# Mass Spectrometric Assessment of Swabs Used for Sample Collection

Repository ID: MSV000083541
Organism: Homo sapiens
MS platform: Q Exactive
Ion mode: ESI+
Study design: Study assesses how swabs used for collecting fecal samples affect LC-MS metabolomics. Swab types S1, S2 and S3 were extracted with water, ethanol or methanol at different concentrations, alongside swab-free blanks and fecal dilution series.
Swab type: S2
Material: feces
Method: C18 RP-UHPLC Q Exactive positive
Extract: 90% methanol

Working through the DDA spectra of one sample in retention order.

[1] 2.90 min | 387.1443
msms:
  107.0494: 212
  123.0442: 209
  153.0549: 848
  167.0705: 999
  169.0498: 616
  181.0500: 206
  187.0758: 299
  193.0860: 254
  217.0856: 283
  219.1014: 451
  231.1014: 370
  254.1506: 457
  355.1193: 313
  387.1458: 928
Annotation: Composition C21H23O7+; not identified further. Confidence 0.93.
Fragment ions: 107.0494: C7H7O+; 123.0442: C7H7O2+; 153.0549: C8H9O3+; 167.0705: C9H11O3+; 169.0498: C8H9O4+; 181.0500: C9H9O4+; 187.0758: C12H11O2+; 193.0860: C11H13O3+; 217.0856: C13H13O3+; 219.1014: C13H15O3+; 231.1014: C14H15O3+; 355.1193: C20H19O6+; 387.1458: C21H23O7+ precursor

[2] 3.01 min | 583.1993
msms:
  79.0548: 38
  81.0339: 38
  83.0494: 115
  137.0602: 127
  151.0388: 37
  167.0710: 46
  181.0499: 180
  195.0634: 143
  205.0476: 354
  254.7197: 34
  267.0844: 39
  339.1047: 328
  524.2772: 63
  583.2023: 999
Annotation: Composition C25H36NaO14+; not identified further. Confidence 0.90.
Fragment ions: 79.0548: C6H7+; 81.0339: C5H5O+; 83.0494: C5H7O+; 137.0602: C8H9O2+; 151.0388: C8H7O3+; 167.0710: C9H11O3+; 181.0499: C9H9O4+; 195.0634: C8H12NaO4+; 205.0476: C9H10NaO4+; 267.0844: C11H16NaO6+; 339.1047: C14H20NaO8+; 583.2023: C25H36NaO14+ precursor

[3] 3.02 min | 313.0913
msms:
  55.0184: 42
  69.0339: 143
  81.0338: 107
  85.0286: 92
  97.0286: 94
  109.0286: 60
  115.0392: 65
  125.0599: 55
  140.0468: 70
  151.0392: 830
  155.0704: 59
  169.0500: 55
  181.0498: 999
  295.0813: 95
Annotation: Composition C14H17O8+; not identified further. Confidence 0.98.
Fragment ions: 55.0184: C3H3O+; 69.0339: C4H5O+; 81.0338: C5H5O+; 85.0286: C4H5O2+; 97.0286: C5H5O2+; 109.0286: C6H5O2+; 115.0392: C5H7O3+; 125.0599: C7H9O2+; 151.0392: C8H7O3+; 155.0704: C8H11O3+; 169.0500: C8H9O4+; 181.0498: C9H9O4+; 295.0813: C14H15O7+
